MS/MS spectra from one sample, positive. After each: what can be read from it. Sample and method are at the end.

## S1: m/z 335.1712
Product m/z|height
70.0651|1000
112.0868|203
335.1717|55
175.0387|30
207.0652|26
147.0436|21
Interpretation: Best ion formula, uncertain: C16H23N4O4+. Estimated probability 0.66. Collision energy 27.5.

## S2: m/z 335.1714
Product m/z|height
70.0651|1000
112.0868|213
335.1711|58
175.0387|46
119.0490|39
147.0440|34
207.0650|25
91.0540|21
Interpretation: Best ion formula, uncertain: C16H23N4O4+. Estimated probability 0.66. Collision energy 27.5.

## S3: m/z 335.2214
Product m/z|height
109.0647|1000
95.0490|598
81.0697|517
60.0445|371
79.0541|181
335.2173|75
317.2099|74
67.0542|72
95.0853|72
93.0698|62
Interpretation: Composition C20H31O4+; not identified further. Estimated probability 0.99. Collision energy 27.5.

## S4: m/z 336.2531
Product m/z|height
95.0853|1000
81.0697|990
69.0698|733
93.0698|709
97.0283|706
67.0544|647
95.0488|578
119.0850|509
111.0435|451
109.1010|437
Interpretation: Composition C20H34NO3+; not identified further. Estimated probability 1.00. Collision energy 27.5.

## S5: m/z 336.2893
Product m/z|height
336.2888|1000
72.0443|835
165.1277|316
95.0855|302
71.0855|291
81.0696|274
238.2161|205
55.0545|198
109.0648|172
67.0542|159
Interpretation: Composition C21H38NO2+; not identified further. Estimated probability 0.96. Collision energy 27.5.

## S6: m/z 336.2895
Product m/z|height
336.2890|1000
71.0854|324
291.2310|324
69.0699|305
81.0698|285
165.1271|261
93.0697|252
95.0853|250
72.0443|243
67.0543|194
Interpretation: Composition C21H38NO2+; not identified further. Estimated probability 0.96. Collision energy 27.5.

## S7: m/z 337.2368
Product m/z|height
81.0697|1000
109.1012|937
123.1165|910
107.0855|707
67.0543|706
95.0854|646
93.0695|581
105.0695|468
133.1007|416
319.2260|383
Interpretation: Composition C20H33O4+; not identified further. Estimated probability 1.00. Collision energy 27.5.

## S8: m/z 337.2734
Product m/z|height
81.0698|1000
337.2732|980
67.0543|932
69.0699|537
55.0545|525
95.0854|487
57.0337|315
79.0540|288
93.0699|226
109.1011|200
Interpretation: Composition C21H37O3+; not identified further. Estimated probability 1.00. Collision energy 27.5.

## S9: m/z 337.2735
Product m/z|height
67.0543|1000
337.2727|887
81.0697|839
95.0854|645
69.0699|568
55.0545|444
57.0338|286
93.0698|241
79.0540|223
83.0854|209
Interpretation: Composition C21H37O3+; not identified further. Estimated probability 1.00. Collision energy 27.5.

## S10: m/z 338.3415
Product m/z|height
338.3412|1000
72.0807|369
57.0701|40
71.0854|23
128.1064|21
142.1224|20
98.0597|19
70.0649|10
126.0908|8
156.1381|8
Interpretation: Ion C22H44NO+, likely [M+H]+ of C22H43NO; structure open. Class: Pyrrolidines. Estimated probability 0.98. Collision energy 27.5.

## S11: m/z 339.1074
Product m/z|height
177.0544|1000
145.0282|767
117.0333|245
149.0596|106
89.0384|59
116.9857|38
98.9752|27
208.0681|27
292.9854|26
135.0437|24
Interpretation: Composition C16H19O8+; not identified further. Class: Cinnamic acids and derivatives. Estimated probability 1.00. Collision energy 27.5.

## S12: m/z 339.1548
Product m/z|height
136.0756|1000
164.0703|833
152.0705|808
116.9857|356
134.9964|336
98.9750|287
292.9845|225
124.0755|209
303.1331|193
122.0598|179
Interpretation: Composition C16H23N2O6+; not identified further. Estimated probability 0.93. Collision energy 27.5.

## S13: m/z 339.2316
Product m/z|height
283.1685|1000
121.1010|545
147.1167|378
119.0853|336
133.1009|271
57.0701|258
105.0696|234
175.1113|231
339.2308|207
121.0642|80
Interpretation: Composition C23H31O2+; not identified further. Estimated probability 0.92. Collision energy 27.5.

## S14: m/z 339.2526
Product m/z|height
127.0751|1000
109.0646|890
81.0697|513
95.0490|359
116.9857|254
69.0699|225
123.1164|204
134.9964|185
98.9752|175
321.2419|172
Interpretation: Ion C20H35O4+, likely [M+H]+ of C20H34O4; structure open. Estimated probability 0.82. Collision energy 27.5.
Possible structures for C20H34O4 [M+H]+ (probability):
Zoapatanol, CC(C)=CCC(=O)C(C)CCCC1(C)OCC(=CCO)CCC1O: 0.18
CC(C)=CCC(=O)C(C)CCCC1(C)OCC2(CCO)CCC1O2: 0.04
something else: 0.78

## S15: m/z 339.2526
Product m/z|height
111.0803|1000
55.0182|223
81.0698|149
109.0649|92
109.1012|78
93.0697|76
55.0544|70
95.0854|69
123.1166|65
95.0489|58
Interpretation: Ion C20H35O4+, likely [M+H]+ of C20H34O4; structure open. Estimated probability 0.74. Collision energy 27.5.

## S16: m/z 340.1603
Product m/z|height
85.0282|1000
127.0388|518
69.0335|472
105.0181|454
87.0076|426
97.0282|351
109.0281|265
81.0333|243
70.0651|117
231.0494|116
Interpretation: Ion C13H26NO9+, likely [M+NH4]+ of C13H22O9; structure open. Estimated probability 0.96. Collision energy 27.5.
Possible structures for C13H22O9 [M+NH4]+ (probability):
CCCCOC1OC(COC(=O)CC(=O)O)C(O)C(O)C1O (in silico): 0.11
CC(C)COC1OC(COC(=O)CC(=O)O)C(O)C(O)C1O (in silico): 0.03
something else: 0.86

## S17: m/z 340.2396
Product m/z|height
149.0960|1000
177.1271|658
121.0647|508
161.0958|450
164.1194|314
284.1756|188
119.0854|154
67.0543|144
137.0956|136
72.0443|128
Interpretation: C23H32O2, seen as [M]+. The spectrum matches 2,2`-Methylenebis(6-tert-butyl-p-cresol), CC(C)(C)c1cc(C)cc(Cc2cc(C)cc(C(C)(C)C)c2O)c1O (MSI level 2). Compound class: Benzenoids / Benzene and substituted derivatives. Collision energy 27.5.

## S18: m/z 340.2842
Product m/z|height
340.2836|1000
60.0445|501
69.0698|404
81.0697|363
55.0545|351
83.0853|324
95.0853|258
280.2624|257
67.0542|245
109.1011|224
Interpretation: Composition C20H38NO3+; not identified further. Estimated probability 1.00. Collision energy 27.5.

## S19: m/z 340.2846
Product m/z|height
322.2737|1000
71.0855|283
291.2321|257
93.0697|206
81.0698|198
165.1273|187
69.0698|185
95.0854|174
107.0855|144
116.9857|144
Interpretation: Composition C20H38NO3+; not identified further. Estimated probability 1.00. Collision energy 27.5.

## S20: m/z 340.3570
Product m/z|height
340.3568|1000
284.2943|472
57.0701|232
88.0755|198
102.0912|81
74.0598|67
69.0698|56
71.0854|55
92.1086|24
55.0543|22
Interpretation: Ion C22H46NO+, likely [M+H]+ of C22H45NO; structure open. Estimated probability 0.99. Collision energy 27.5.

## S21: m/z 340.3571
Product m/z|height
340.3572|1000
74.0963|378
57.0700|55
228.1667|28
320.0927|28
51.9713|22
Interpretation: Composition C22H46NO+; not identified further. Estimated probability 0.99. Collision energy 27.5.
Possible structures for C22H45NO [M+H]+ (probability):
N,N-diethyloctadecanamide, CCCCCCCCCCCCCCCCCC(=O)N(CC)CC: 0.25
something else: 0.75

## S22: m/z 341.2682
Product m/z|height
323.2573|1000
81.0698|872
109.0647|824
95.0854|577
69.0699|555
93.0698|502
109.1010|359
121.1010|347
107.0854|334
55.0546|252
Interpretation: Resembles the [M+H]+ spectrum of Nephrosteranic acid (CCCCCCCCCCCC1OC(=O)C(C)C1C(=O)O, m/z 299.2217); the precursor differs by +C3H6. (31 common, 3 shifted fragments) So [M+H]+ of C20H36O4. The formula is firmer than the structure. Collision energy 27.5.

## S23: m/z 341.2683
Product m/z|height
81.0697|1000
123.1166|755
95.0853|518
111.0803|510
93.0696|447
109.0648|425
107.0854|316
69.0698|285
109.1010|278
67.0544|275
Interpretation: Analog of FA 20:3;O2; mass difference +2.0157, +H2. (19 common, 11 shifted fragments) That gives C20H36O4 ([M+H]+). Reads as two more hydrogens (a reduced form). The link is tentative. Collision energy 27.5.

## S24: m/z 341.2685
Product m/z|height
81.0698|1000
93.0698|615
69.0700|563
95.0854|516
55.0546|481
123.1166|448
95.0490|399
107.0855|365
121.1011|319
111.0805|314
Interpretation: Composition C20H37O4+; not identified further. Estimated probability 1.00. Collision energy 27.5.

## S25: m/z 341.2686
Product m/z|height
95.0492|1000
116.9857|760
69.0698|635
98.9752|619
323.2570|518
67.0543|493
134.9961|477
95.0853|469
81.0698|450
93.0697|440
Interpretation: Ion C20H37O4+, likely [M+H]+ of C20H36O4; structure open. Estimated probability 0.92. Collision energy 27.5.

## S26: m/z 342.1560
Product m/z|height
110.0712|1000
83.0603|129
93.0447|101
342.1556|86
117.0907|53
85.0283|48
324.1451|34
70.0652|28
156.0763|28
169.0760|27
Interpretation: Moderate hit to His Trp from METLIN, NC(Cc1c[nH]cn1)C(=O)NC(Cc1c[nH]c2ccccc12)C(=O)O; C17H19N5O3 as [M+H]+. The formula is firmer than the structure. Class: Organic acids and derivatives / Carboxylic acids and derivatives. Collision energy 27.5.

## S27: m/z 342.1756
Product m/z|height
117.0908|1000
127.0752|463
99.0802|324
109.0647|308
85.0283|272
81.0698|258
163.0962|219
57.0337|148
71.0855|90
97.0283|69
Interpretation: Ion C13H28NO9+, likely [M+NH4]+ of C13H24O9; structure open. Class: Fatty Acyls. Estimated probability 0.96. Collision energy 27.5.

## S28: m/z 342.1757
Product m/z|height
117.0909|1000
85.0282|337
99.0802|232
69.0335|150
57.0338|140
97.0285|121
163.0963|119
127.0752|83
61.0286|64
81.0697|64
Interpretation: Ion C13H28NO9+, likely [M+NH4]+ of C13H24O9; structure open. Class: Fatty Acyls. Estimated probability 0.93. Collision energy 27.5.

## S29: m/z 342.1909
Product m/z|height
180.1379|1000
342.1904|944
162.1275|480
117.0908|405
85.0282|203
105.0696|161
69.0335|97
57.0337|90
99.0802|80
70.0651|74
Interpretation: Composition C17H28NO6+; not identified further. Estimated probability 0.99. Collision energy 27.5.

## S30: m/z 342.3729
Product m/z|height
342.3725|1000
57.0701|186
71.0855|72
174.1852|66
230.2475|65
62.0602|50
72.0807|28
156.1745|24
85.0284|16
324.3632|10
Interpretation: Ion C22H48NO+, likely [M+H]+ of C22H47NO; structure open. Class: Organonitrogen compounds. Estimated probability 0.98. Collision energy 27.5.
Possible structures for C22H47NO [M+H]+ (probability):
CCCCCCCCCCCCN(CCO)CCCCCCCC (in silico): 0.11
something else: 0.89

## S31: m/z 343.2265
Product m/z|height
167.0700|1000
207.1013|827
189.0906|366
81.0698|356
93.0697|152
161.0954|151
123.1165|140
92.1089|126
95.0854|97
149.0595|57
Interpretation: Composition C22H31O3+; not identified further. Estimated probability 0.99. Collision energy 27.5.

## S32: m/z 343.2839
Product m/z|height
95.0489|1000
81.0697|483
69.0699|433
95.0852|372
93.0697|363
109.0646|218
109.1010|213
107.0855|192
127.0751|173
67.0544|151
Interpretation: Ion C20H39O4+, likely [M+H]+ of C20H38O4; structure open. Estimated probability 0.74. Collision energy 27.5.

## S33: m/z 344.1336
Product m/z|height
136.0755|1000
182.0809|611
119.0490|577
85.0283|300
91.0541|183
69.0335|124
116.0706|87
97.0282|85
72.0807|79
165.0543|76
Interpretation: Composition C15H22NO8+; not identified further. Class: Carboxylic acids and derivatives. Estimated probability 1.00. Collision energy 27.5.

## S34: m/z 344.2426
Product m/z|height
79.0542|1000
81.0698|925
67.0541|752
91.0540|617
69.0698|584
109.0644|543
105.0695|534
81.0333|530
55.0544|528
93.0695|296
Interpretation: Ion C18H34NO5+, likely [M+NH4]+ of C18H30O5; structure open. Estimated probability 0.94. Collision energy 27.5.

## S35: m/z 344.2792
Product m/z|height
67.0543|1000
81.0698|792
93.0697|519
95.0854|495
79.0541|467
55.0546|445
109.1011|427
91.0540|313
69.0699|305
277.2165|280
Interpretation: Ion C19H38NO4+, likely [M+NH4]+ of C19H34O4; structure open. Class: Fatty Acyls. Estimated probability 0.96. Collision energy 27.5.

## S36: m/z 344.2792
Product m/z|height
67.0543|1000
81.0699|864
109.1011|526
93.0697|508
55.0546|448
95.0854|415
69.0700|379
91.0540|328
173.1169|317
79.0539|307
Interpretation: Composition C19H38NO4+; not identified further. Estimated probability 1.00. Collision energy 27.5.

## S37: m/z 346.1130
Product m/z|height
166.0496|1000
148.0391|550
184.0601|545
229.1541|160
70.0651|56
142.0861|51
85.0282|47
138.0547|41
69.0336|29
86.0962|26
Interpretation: Composition C14H20NO9+; not identified further. Estimated probability 1.00. Collision energy 27.5.

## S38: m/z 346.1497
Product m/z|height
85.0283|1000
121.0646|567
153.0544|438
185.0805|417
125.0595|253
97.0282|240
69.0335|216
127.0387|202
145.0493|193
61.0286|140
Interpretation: Ion C15H24NO8+, likely [M+NH4]+ of C15H20O8; structure open. Estimated probability 0.93. Collision energy 27.5.
Possible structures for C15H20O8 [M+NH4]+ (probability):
3-phenyllactyl-glucose, O=C(OC1OC(CO)C(O)C(O)C1O)C(O)Cc1ccccc1: 0.14
O=C(O)C(Cc1ccccc1)OC1OC(CO)C(O)C(O)C1O (in silico): 0.06
O=C(O)C(COC1OC(CO)C(O)C(O)C1O)c1ccccc1: 0.03
something else: 0.77

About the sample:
Study organism: Triticum aestivum
MS platform: Q Exactive
Study: Reference metabolome of Triticum aestivum, several tissues, redundant spectra removed
